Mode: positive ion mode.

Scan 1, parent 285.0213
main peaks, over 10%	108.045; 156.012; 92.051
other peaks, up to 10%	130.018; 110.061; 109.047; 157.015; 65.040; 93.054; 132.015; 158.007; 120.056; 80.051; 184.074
Sulfachloropyridazine, C10H9ClN4O2S, [M+H]+, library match (level 2). SMILES Nc1ccc(S(=O)(=O)Nc2ccc(Cl)nn2)cc1. Belongs to Benzenoids > Benzene and substituted derivatives. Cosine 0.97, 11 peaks. Observed at 2.9 min.
Fragment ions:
80.051 C5H6N+
92.051 C6H6N+ from *c1ccc(N)cc1
108.045 C6H6NO+
110.061 C6H8NO+
120.056 C6H6N3+
130.018 C4H5ClN3+ from *Nc1ccc(Cl)nn1
156.012 C6H6NO2S+ from *S(=O)(=O)c1ccc(N)cc1

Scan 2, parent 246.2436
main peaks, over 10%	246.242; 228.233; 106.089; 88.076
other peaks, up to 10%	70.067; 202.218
Composition C14H32NO2+; not identified further. Likely class: Fatty Acyls. Observed at 3.7 min.
Fragment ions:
202.218 C12H28NO+ loss of C2H4O
228.233 C14H30NO+ loss of H2O
246.242 precursor

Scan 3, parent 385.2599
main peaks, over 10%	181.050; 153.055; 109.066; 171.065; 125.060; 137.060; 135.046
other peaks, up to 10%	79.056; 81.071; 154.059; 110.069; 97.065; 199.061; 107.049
Ion C21H37O6+, likely [M+H]+ of C21H36O6; structure open. Observed at 6.0 min.
Possible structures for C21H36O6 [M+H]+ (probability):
tributyl cyclohexane-1,2,3-tricarboxylate, CCCCOC(=O)C1CCCC(C(=O)OCCCC)C1C(=O)OCCCC: 22%
tributyl cyclohexane-1,2,4-tricarboxylate, CCCCOC(=O)C1CCC(C(=O)OCCCC)C(C(=O)OCCCC)C1: 15%
tris(2-methylpropyl) cyclohexane-1,2,3-tricarboxylate, CC(C)COC(=O)C1CCCC(C(=O)OCC(C)C)C1C(=O)OCC(C)C: 9%
tributyl cyclohexane-1,3,5-tricarboxylate, CCCCOC(=O)C1CC(C(=O)OCCCC)CC(C(=O)OCCCC)C1: 6%
tris(2-methylpropyl) cyclohexane-1,2,4-tricarboxylate, CC(C)COC(=O)C1CCC(C(=O)OCC(C)C)C(C(=O)OCC(C)C)C1: 6%
not listed: 42%
Fragment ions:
81.071 C6H9+
97.065 C6H9O+
107.049 C7H7O+
109.066 C7H9O+
125.060 C7H9O2+
137.060 C8H9O2+
153.055 C8H9O3+
171.065 C8H11O4+
181.050 C9H9O4+
199.061 C9H11O5+

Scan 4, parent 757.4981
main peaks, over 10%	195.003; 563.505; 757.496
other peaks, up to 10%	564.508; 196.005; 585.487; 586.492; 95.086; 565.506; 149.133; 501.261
Ion C39H75NaO10P+, likely [M+Na]+ of C39H75O10P; structure open. Likely class: Glycerophospholipids. Observed at 6.6 min.
Fragment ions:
195.003 C3H9NaO6P+
585.487 C36H66NaO4+
757.496 precursor

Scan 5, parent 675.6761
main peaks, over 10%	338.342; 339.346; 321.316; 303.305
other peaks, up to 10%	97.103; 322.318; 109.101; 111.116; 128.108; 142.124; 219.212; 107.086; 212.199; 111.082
Composition C44H87N2O2+; not identified further. Likely class: Fatty Acyls. Observed at 6.9 min.
Fragment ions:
107.086 C8H11+
109.101 C8H13+
111.082 C7H11O+
111.116 C8H15+
128.108 C7H14NO+
142.124 C8H16NO+
219.212 C16H27+
303.305 C22H39+
321.316 C22H41O+
338.342 C22H44NO+

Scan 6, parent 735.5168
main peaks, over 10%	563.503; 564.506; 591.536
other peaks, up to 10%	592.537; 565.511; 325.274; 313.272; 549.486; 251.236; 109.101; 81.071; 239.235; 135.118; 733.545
Ion C39H76O10P+, likely [M+H]+ of C39H75O10P; structure open. Likely class: Glycerophospholipids. Observed at 7.0 min.
Fragment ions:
81.071 C6H9+
109.101 C8H13+
325.274 C20H37O3+
563.503 C36H67O4+
591.536 C38H71O4+

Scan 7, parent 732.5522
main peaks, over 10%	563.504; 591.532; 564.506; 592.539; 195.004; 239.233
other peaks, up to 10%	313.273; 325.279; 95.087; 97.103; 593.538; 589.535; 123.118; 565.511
[M+H]+ of PE 35:1, C40H78NO8P (rule-based lipid annotation). Observed at 7.1 min.
Fragment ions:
95.087 C7H11+
123.118 C9H15+
563.504 C36H67O4+
589.535 C35H74O4P+

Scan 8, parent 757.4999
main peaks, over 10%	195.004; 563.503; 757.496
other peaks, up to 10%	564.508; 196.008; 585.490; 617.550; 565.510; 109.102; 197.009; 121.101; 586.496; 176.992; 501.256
Ion C39H75NaO10P+, likely [M+Na]+ of C39H75O10P; structure open. Likely class: Glycerophospholipids. Observed at 7.3 min.
Fragment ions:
195.004 C3H9NaO6P+
757.496 precursor

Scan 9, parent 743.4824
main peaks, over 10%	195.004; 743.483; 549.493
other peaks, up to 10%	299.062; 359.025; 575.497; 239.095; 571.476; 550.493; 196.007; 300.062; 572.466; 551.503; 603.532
Ion C38H73NaO10P+, likely [M+Na]+ of C38H73O10P; structure open. Likely class: Glycerophospholipids. Observed at 7.4 min.
Fragment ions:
195.004 C3H9NaO6P+
571.476 C37H63O4+
743.483 precursor

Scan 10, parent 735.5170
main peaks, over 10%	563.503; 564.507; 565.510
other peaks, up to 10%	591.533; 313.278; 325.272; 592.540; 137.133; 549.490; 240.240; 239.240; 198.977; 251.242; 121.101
Ion C39H76O10P+, likely [M+H]+ of C39H75O10P; structure open. Likely class: Glycerophospholipids. Observed at 7.5 min.
Fragment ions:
137.133 C10H17+
549.490 C35H65O4+
563.503 C36H67O4+

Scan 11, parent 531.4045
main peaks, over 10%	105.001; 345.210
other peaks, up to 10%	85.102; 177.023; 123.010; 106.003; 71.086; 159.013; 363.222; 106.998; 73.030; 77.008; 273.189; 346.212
Ion C30H59O5S+, likely [M+H]+ of C30H58O5S; structure open. Likely class: Carboxylic acids and derivatives. Observed at 7.5 min.
Possible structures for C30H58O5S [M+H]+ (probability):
Didodecyl 3,3'-sulphinylbispropionate, CCCCCCCCCCCCOC(=O)CC[S+]([O-])CCC(=O)OCCCCCCCCCCCC: 44%
CCCCCCCCCCCCOC(=O)CCSCCC(=O)OCCCCCCC(O)CCCCC: 4%
CCCCCCCCCCCCOC(=O)CCSCC(O)C(=O)OCCCCCCCCCCCC: 3%
CCCCCCCCCCCCOC(=O)CCSCCC(=O)OCCCCCCCCCCCCO (in silico): 3%
not listed: 46%
Fragment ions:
71.086 C5H11+
85.102 C6H13+
105.001 C3H5O2S+
177.023 C6H9O4S+
345.210 C18H33O4S+

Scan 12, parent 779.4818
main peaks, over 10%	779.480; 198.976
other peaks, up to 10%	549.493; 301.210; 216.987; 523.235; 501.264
Unassigned. Observed at 7.7 min.

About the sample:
Mass spectrometer: impact HD
Run type: blank
Data set: Akkermansia muciniphila BGC cloned vector
